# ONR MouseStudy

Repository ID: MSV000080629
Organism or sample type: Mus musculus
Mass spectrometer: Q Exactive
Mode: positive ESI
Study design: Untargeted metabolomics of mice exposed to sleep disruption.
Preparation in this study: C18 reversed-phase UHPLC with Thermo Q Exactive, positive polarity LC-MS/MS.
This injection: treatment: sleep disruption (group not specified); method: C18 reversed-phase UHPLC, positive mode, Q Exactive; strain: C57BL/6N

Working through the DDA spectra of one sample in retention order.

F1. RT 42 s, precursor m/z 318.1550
[69.0339,4%] [C4H5O+],
[69.0701,4%],
[70.0655,9%],
[72.0811,8%],
[75.0556,11%],
[81.0337,4%] [C5H5O+],
[84.0445,10%],
[84.0807,6%],
[85.0285,33%] [C4H5O2+],
[86.0965,100%],
[87.0997,5%],
[91.0390,3%],
[97.0284,10%] [C5H5O2+],
[109.0286,4%] [C6H5O2+],
[109.0762,7%],
[116.0707,7%],
[121.0648,32%] [C8H9O+],
[122.0682,3%],
[127.0392,14%] [C6H7O3+],
[129.0658,4%],
[129.1024,5%],
[130.0501,4%],
[145.0495,16%] [C6H9O4+],
[156.1019,7%] [C8H14NO2+],
[157.0425,5%],
[159.0917,3%],
[169.0610,7%],
[180.0864,7%] [C6H14NO5+],
[186.0873,6%],
[187.0746,7%] [C12H11O2+],
[189.1232,15%],
[201.0330,6%],
[201.1232,19%],
[243.1337,7%],
[274.0851,4%],
[291.1439,5%] [C13H23O7+]
Interpretation: Ion formula C14H24NO7+; adduct and structure open.

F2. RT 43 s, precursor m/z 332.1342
[61.0288,8%] [C2H5O2+],
[69.0338,9%] [C4H5O+],
[72.0811,25%],
[84.0445,7%],
[84.0809,87%],
[85.0285,100%] [C4H5O2+],
[86.0965,58%],
[91.0389,9%] [C3H7O3+],
[97.0284,25%] [C5H5O2+],
[99.0441,7%] [C5H7O2+],
[107.0491,30%] [C7H7O+],
[109.0285,9%] [C6H5O2+],
[121.0284,31%] [C7H5O2+],
[125.0599,6%] [C7H9O2+],
[127.0390,39%] [C6H7O3+],
[129.1022,37%],
[130.0500,6%],
[130.0651,9%],
[136.0618,7%],
[145.0495,55%] [C6H9O4+],
[147.0766,7%],
[147.1128,6%],
[151.0389,7%] [C8H7O3+],
[153.0547,19%] [C8H9O3+],
[159.0917,16%],
[169.0495,13%] [C8H9O4+],
[170.0613,6%],
[170.0811,6%] [C8H12NO3+],
[171.0651,6%] [C8H11O4+],
[180.0868,15%] [C6H14NO5+],
[185.1650,13%],
[215.1393,8%],
[219.0654,7%] [C12H11O4+],
[287.1127,18%] [C13H19O7+],
[316.1647,6%],
[332.1340,28%] [C14H22NO8+ (precursor)]
Interpretation: Ion formula C14H22NO8+; adduct and structure open.

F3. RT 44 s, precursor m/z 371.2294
[70.0654,17%] [C4H8N+],
[72.0809,6%] [C4H10N+],
[81.0336,7%] [C5H5O+],
[84.0446,15%] [C4H6NO+],
[84.0809,58%] [C5H10N+],
[85.0285,7%] [C4H5O2+],
[86.0965,34%] [C5H12N+],
[97.0286,3%] [C5H5O2+],
[110.0710,6%] [C5H8N3+],
[111.0438,4%] [C6H7O2+],
[116.0703,4%] [C5H10NO2+],
[118.0863,9%] [C5H12NO2+],
[122.0963,4%] [C8H12N+],
[126.0551,7%] [C6H8NO2+],
[127.0391,8%] [C6H7O3+],
[129.0657,19%] [C5H9N2O2+],
[129.1022,42%] [C6H13N2O+],
[130.0863,65%] [C6H12NO2+],
[131.0892,4%],
[147.0437,6%] [C9H7O2+],
[147.1127,49%] [C6H15N2O2+],
[148.1155,4%],
[150.0550,23%] [C8H8NO2+],
[162.0550,36%] [C9H8NO2+],
[163.0386,4%] [C9H7O3+],
[163.0583,6%],
[168.0656,12%] [C8H10NO3+],
[181.0494,13%] [C9H9O4+],
[187.1075,10%] [C8H15N2O3+],
[190.0499,8%] [C10H8NO3+],
[197.1283,45%] [C10H17N2O2+],
[198.1315,4%],
[208.0601,7%],
[208.0825,5%],
[253.1281,4%] [C11H17N4O3+],
[371.2282,100%] [C17H31N4O5+ (precursor)]
Interpretation: Ion formula C17H31N4O5+; adduct and structure open.
Candidates, with the chance of each: Pyroglutamylisoleucyllysine, CCC(C)C(NC(=O)C1CCC(=O)N1)C(=O)NC(CCCCN)C(=O)O as [M+H]+: 0.21; PyroGlu-Leu-Lys, CC(C)CC(NC(=O)C1CCC(=O)N1)C(=O)NC(CCCCN)C(=O)O as [M+H]+: 0.07; glutamylisoleucyllysine, CCC(C)C(NC(=O)C(N)CCC(=O)O)C(=O)NC(CCCCN)C(=O)O as [M+H-H2O]+: 0.04; glutamylleucyllysine, CC(C)CC(NC(=O)C(N)CCC(=O)O)C(=O)NC(CCCCN)C(=O)O as [M+H-H2O]+: 0.04; something else: 0.64

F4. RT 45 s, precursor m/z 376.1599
[69.0339,4%],
[70.0654,8%],
[72.0810,16%],
[84.0446,4%],
[84.0809,4%],
[85.0285,28%] [C4H5O2+],
[86.0965,27%],
[97.0284,9%] [C5H5O2+],
[107.0490,6%] [C7H7O+],
[109.0284,4%],
[110.0714,3%],
[116.0706,5%],
[119.0491,16%] [C8H7O+],
[122.0963,4%],
[127.0389,12%] [C6H7O3+],
[129.1021,7%],
[130.0498,3%],
[133.0607,4%],
[135.0441,13%] [C8H7O2+],
[137.0597,15%] [C8H9O2+],
[145.0495,11%] [C6H9O4+],
[147.0440,88%] [C9H7O2+],
[148.0476,24%],
[149.0598,14%] [C9H9O2+],
[151.0752,7%] [C9H11O2+],
[167.0702,54%] [C9H11O3+],
[168.0743,5%],
[173.1287,5%],
[179.0702,100%] [C10H11O3+],
[180.0736,13%],
[201.1231,10%],
[214.1074,12%] [C10H16NO4+],
[216.1220,4%],
[293.1491,8%],
[341.1697,7%],
[360.1183,9%]
Interpretation: Ion formula C16H26NO9+; adduct and structure open.

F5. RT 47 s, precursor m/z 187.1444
[55.9349,6%],
[60.0448,10%] [C2H6NO+],
[69.0702,20%] [C5H9+],
[70.0654,6%] [C4H8N+],
[72.0447,10%] [C3H6NO+],
[72.0811,11%] [C4H10N+],
[83.0492,5%],
[84.0445,8%] [C4H6NO+],
[85.0285,7%] [C4H5O2+],
[86.0965,67%] [C5H12N+],
[88.0216,6%],
[97.0648,9%],
[100.0756,7%] [C5H10NO+],
[107.0491,5%],
[112.0756,6%],
[114.0551,6%],
[114.0913,31%] [C6H12NO+],
[123.9452,4%],
[126.0549,38%],
[127.0949,5%],
[128.1069,91%] [C7H14NO+],
[129.1104,7%],
[131.1178,22%] [C6H15N2O+],
[140.0705,46%],
[141.0553,7%],
[141.0743,5%],
[142.0864,5%],
[145.1335,100%] [C7H17N2O+],
[146.1372,10%],
[163.9402,8%],
[168.0655,46%],
[169.0497,5%],
[169.0686,7%],
[170.1173,7%],
[181.9507,5%],
[187.1437,30%] [C9H19N2O2+ (precursor)]
Interpretation: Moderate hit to N-(5-acetamidopentyl)acetamide, CC(=O)NCCCCCNC(C)=O; C9H18N2O2 as [M+H]+. The formula is firmer than the structure.

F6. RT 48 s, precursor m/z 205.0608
[60.0449,5%],
[70.0290,3%],
[72.0809,3%],
[80.0497,5%] [C5H6N+],
[81.0337,6%] [C5H5O+],
[82.0653,8%],
[83.0492,3%],
[84.0446,5%] [C4H6NO+],
[85.0287,3%],
[86.0965,5%],
[97.0285,4%] [C5H5O2+],
[97.0647,3%],
[98.0236,20%] [C4H4NO2+],
[106.0651,17%] [C7H8N+],
[108.0444,100%] [C6H6NO+],
[109.0477,5%],
[114.0550,4%],
[126.0548,6%],
[132.0443,4%] [C8H6NO+],
[134.0600,17%] [C8H8NO+],
[135.0552,7%] [C7H7N2O+],
[138.0550,4%],
[149.0711,5%] [C8H9N2O+],
[160.0394,4%] [C9H6NO2+],
[160.0754,5%],
[163.0503,4%],
[169.0493,7%],
[171.0650,3%],
[177.0658,31%] [C9H9N2O2+],
[178.0500,20%] [C9H8NO3+],
[178.0691,4%],
[182.9965,4%],
[187.0860,3%],
[188.0697,5%],
[201.0070,10%],
[205.0600,8%] [C10H9N2O3+ (precursor)]
Interpretation: Best ion formula, uncertain: C10H9N2O3+.

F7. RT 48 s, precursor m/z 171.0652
[65.0390,3%] [C5H5+],
[72.0447,2%],
[79.0544,4%] [C6H7+],
[83.0493,8%] [C5H7O+],
[89.0710,4%],
[95.0491,2%] [C6H7O+],
[107.0491,9%] [C7H7O+],
[110.0601,2%],
[111.0440,100%] [C6H7O2+],
[112.0473,7%],
[121.0396,2%],
[124.0756,3%],
[125.0597,3%],
[139.0389,42%] [C7H7O3+],
[140.0422,4%],
[148.9771,2%],
[152.0705,3%],
[153.0546,3%],
[171.0652,32%] [C8H11O4+ (precursor)]
Interpretation: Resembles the [M+H]+ spectrum of 2,6-Dimethoxy-4-methylphenol (COc1cc(C)cc(OC)c1O, m/z 169.0859); the precursor differs by +O -CH2. Ion C8H11O4+, neutral C8H10O4. The link is tentative.

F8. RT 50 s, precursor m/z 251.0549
[70.0654,3%],
[72.0811,12%],
[84.0810,3%],
[86.0965,8%],
[88.0394,3%],
[89.1074,5%],
[97.0284,6%] [C5H5O2+],
[104.1070,9%],
[105.0335,4%] [C7H5O+],
[107.0491,4%] [C7H7O+],
[114.0662,10%],
[116.0706,4%],
[125.0232,3%],
[126.0312,9%],
[127.0389,100%] [C6H7O3+],
[128.0422,6%],
[129.1022,2%],
[136.0618,3%],
[138.0532,2%],
[153.0546,47%] [C8H9O3+],
[154.0580,4%],
[162.0770,3%],
[163.0390,20%] [C9H7O3+],
[164.0420,3%],
[181.0496,9%] [C9H9O4+],
[182.9964,6%],
[201.0069,11%],
[205.0497,3%],
[209.0443,7%] [C10H9O5+],
[233.0441,6%] [C12H9O5+],
[234.1125,6%],
[251.0548,55%] [C12H11O6+ (precursor)]
Interpretation: C12H11O6+; most likely C12H10O6 as [M+H]+. No structure assigned.
Candidates for C12H10O6 [M+H]+, with the chance of each: Diphlorethol, Oc1cc(O)cc(Oc2c(O)cc(O)cc2O)c1: 0.08; Oc1cc(O)cc(OOc2cc(O)cc(O)c2)c1 (in silico): 0.04; something else: 0.88

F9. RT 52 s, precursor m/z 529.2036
[61.0288,7%] [C2H5O2+],
[73.0288,4%] [C3H5O2+],
[85.0285,20%] [C4H5O2+],
[91.0390,8%] [C3H7O3+],
[97.0285,7%] [C5H5O2+],
[103.0389,9%] [C4H7O3+],
[127.0388,6%] [C6H7O3+],
[130.0651,17%] [C9H8N+],
[131.0339,4%] [C5H7O4+],
[132.0808,4%],
[140.0680,4%],
[144.0807,19%] [C10H10N+],
[146.0602,9%] [C9H8NO+],
[156.0809,16%] [C11H10N+],
[168.0807,6%] [C12H10N+],
[183.0916,8%] [C12H11N2+],
[188.0706,25%] [C11H10NO2+],
[189.0738,3%],
[202.0864,10%] [C12H12NO2+],
[205.0972,4%],
[218.0660,5%] [C8H12NO6+],
[229.0971,100%] [C13H13N2O2+],
[230.1004,13%],
[240.1018,5%] [C15H14NO2+],
[258.1121,10%] [C15H16NO3+],
[271.1075,7%] [C15H15N2O3+],
[276.1223,15%] [C15H18NO4+],
[283.1061,3%],
[296.0903,5%],
[313.1176,8%],
[314.0979,4%],
[331.1283,9%] [C17H19N2O5+],
[332.1115,19%] [C17H18NO6+],
[349.1394,53%] [C17H21N2O6+],
[350.1430,10%],
[511.1921,10%] [C23H31N2O11+]
Interpretation: C23H33N2O12+; most likely C23H32N2O12 as [M+H]+. No structure assigned.

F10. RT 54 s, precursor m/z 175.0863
[56.9653,4%],
[60.0561,14%],
[70.0655,18%] [C4H8N+],
[72.0811,11%],
[85.0285,3%],
[86.0602,5%] [C4H8NO+],
[86.0966,3%],
[87.0441,7%],
[97.0077,3%],
[97.0284,4%],
[97.0646,3%],
[99.0441,4%],
[106.9918,9%],
[115.0755,3%],
[116.0708,13%],
[118.0651,72%] [C8H8N+],
[119.0683,7%],
[125.0025,20%],
[128.1433,19%],
[129.0184,3%],
[130.0652,41%] [C9H8N+],
[130.0861,8%],
[130.0974,5%],
[131.0686,3%],
[134.0711,10%],
[144.0808,3%],
[146.0600,9%] [C9H8NO+],
[148.0756,3%],
[148.1119,11%],
[157.0761,100%] [C10H9N2+],
[158.0027,5%],
[158.0601,42%] [C10H8NO+],
[158.0802,13%],
[158.0928,3%],
[159.0651,7%],
[175.0863,24%] [C10H11N2O+ (precursor)]
Interpretation: Ion formula C10H11N2O+; adduct and structure open. May be an in-source fragment.

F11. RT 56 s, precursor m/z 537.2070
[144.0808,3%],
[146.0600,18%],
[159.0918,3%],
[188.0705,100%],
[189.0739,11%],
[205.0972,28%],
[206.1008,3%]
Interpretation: Unknown.

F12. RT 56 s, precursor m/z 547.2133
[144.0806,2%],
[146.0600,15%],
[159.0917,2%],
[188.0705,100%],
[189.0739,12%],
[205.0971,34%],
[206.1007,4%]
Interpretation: Unassigned.

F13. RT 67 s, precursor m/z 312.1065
[70.0655,8%],
[72.0811,2%],
[84.0444,3%] [C4H6NO+],
[85.0285,30%] [C4H5O2+],
[86.0963,3%] [C5H12N+],
[119.0492,7%] [C8H7O+],
[120.0805,3%] [C8H10N+],
[123.0440,12%] [C7H7O2+],
[131.0339,4%] [C5H7O4+],
[132.0444,5%],
[136.0757,100%] [C8H10NO+],
[137.0791,9%],
[147.0440,11%] [C9H7O2+],
[164.1069,2%],
[165.0547,56%] [C9H9O3+],
[166.0586,6%],
[169.1337,3%],
[182.0811,47%] [C9H12NO3+],
[183.0847,6%],
[197.1283,3%],
[202.0860,3%] [C12H12NO2+],
[208.0966,5%],
[210.1123,3%],
[213.1234,2%],
[220.0964,3%],
[235.1068,2%],
[236.0915,9%],
[253.1183,4%],
[260.0919,4%],
[266.1021,10%],
[278.1020,7%],
[294.0967,2%] [C14H16NO6+],
[312.1066,3%] [C14H18NO7+ (precursor)]
Interpretation: Level 3: related to the [M+H]+ ion of alpha-Glutamyl-Tyrosine, NC(CCC(=O)O)C(O)=NC(Cc1ccc(O)cc1)C(=O)O, with +O -HN (+0.9840 Da). Ion C14H18NO7+, neutral C14H17NO7. The link is tentative.

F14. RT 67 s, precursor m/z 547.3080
[70.0656,8%] [C4H8N+],
[72.0810,24%] [C4H10N+],
[74.0602,16%] [C3H8NO+],
[81.0337,10%] [C5H5O+],
[84.0445,29%] [C4H6NO+],
[84.0809,4%] [C5H10N+],
[86.0965,13%] [C5H12N+],
[101.0710,100%] [C4H9N2O+],
[102.0547,4%],
[102.0743,4%],
[120.0655,46%] [C4H10NO3+],
[129.0661,3%],
[129.1021,12%] [C6H13N2O+],
[130.0496,3%],
[133.0606,3%],
[136.0622,19%] [C5H6N5+],
[147.0438,12%] [C9H7O2+],
[155.1179,9%] [C8H15N2O+],
[162.0550,3%],
[173.1285,92%] [C8H17N2O2+],
[174.1317,5%],
[179.0477,4%],
[182.1294,22%] [C9H16N3O+],
[183.1133,24%] [C9H15N2O2+],
[188.0705,14%] [C11H10NO2+],
[200.1391,26%] [C9H18N3O2+],
[201.1232,38%] [C9H17N2O3+],
[205.0968,4%] [C11H13N2O2+],
[210.1233,11%] [C10H16N3O2+],
[228.1347,23%] [C10H18N3O3+],
[311.1711,4%],
[312.1541,9%],
[329.1813,67%],
[330.1857,4%],
[347.1916,12%] [C14H27N4O6+],
[428.2502,11%] [C19H34N5O6+]
Interpretation: C23H43N6O9+; most likely C23H42N6O9 as [M+H]+. No structure assigned.
Candidates for C23H42N6O9 [M+H]+, with the chance of each: CC(C)C(NC(=O)C(CCC(N)=O)NC(=O)C(NC(=O)C(N)C(C)O)C(C)C)C(=O)NC(C(=O)O)C(C)O (in silico): 0.18; something else: 0.82

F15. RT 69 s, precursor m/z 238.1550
[70.0655,3%],
[72.0811,39%] [C4H10N+],
[83.0604,3%],
[84.0807,3%],
[86.0965,3%],
[105.0331,3%],
[107.0489,2%],
[114.0912,3%],
[120.0807,43%] [C8H10N+],
[121.0646,3%],
[121.0839,4%],
[125.0709,17%] [C6H9N2O+],
[134.0962,10%] [C9H12N+],
[137.1072,11%] [C8H13N2+],
[138.0913,5%] [C8H12NO+],
[147.0441,6%],
[149.0595,3%],
[161.1074,4%],
[165.0540,3%],
[175.0392,3%],
[178.1339,9%] [C10H16N3+],
[179.1180,14%] [C10H15N2O+],
[192.0656,2%],
[193.0497,5%],
[196.1443,100%] [C10H18N3O+],
[197.1478,12%],
[204.1131,2%],
[220.0972,2%],
[220.1453,9%] [C12H18N3O+],
[221.1407,3%],
[238.1552,24%] [C12H20N3O2+ (precursor)]
Interpretation: C12H20N3O2+; most likely C12H19N3O2 as [M+H]+. No structure assigned.

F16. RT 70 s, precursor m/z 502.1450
[58.9956,3%],
[70.0654,13%] [C4H8N+],
[72.0811,18%] [C4H10N+],
[76.0218,43%] [C2H6NS+],
[84.0444,14%] [C4H6NO+],
[84.0809,6%] [C5H10N+],
[85.0287,3%],
[86.0965,16%] [C5H12N+],
[91.9260,3%],
[97.0284,11%] [C5H5O2+],
[102.0547,4%],
[110.0711,4%],
[116.0165,6%] [C4H6NOS+],
[116.0708,3%],
[125.0599,5%] [C7H9O2+],
[129.0661,3%],
[129.1022,10%] [C6H13N2O+],
[130.0502,13%] [C5H8NO3+],
[140.0682,3%],
[142.0318,4%],
[144.0113,11%] [C5H6NO2S+],
[147.0439,16%] [C9H7O2+],
[153.0545,79%] [C8H9O3+],
[154.0573,4%],
[162.0219,50%] [C5H8NO3S+],
[163.0391,4%],
[174.0544,3%],
[177.0541,5%] [C10H9O3+],
[179.0484,100%],
[195.0649,61%] [C10H11O4+],
[218.1520,3%],
[233.0588,23%],
[260.1967,3%],
[308.0903,60%],
[309.0917,5%],
[416.8508,3%]
Interpretation: C20H28N3O10S+; most likely C20H27N3O10S as [M+H]+. No structure assigned.

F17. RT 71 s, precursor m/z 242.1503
[57.0340,5%] [C3H5O+],
[70.0654,7%] [C4H8N+],
[72.0811,5%] [C4H10N+],
[84.0445,34%] [C4H6NO+],
[84.0809,5%] [C5H10N+],
[86.0965,100%] [C5H12N+],
[87.0999,5%],
[107.0491,6%] [C7H7O+],
[111.0441,6%] [C6H7O2+],
[121.0648,18%] [C8H9O+],
[123.0440,12%] [C7H7O2+],
[125.0600,6%] [C7H9O2+],
[127.0388,8%] [C6H7O3+],
[129.0657,23%] [C5H9N2O2+],
[129.1022,5%] [C6H13N2O+],
[133.0650,6%] [C9H9O+],
[137.0605,7%] [C8H9O2+],
[140.0466,14%] [C7H8O3+•],
[141.0656,9%] [C6H9N2O2+],
[151.0392,4%],
[155.0702,23%] [C8H11O3+],
[165.0545,9%],
[169.0495,14%],
[179.0706,7%],
[181.0496,15%],
[181.0852,25%] [C10H13O3+],
[192.0780,15%],
[193.0492,7%],
[197.0384,4%],
[197.1284,93%] [C10H17N2O2+],
[198.1314,13%],
[207.0659,7%],
[225.0760,6%],
[225.1234,79%] [C11H17N2O3+],
[226.1266,12%],
[242.1507,5%] [C11H20N3O3+ (precursor)]
Interpretation: C11H20N3O3+; most likely C11H19N3O3 as [M+H]+. No structure assigned. Likely class: Carboxylic acids and derivatives.
Candidates for C11H19N3O3 [M+H]+, with the chance of each: CC(C)CC1NC(=O)C(CCC(N)=O)NC1=O: 0.53; something else: 0.47

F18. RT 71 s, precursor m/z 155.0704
[67.0545,3%],
[72.9374,6%],
[81.0701,2%],
[86.0601,10%],
[90.9477,2%],
[95.0491,24%] [C6H7O+],
[97.0648,3%],
[109.0648,2%],
[110.0602,2%],
[110.0964,2%],
[113.9637,11%],
[123.0440,100%] [C7H7O2+],
[124.0515,17%] [C7H8O2+•],
[131.9741,5%],
[138.0549,4%],
[138.0912,7%],
[140.0466,5%],
[141.0550,3%],
[155.0702,62%] [C8H11O3+ (precursor)]
Interpretation: Ion formula C8H11O3+; adduct and structure open. Likely class: Phenols. May be an in-source fragment of F17.
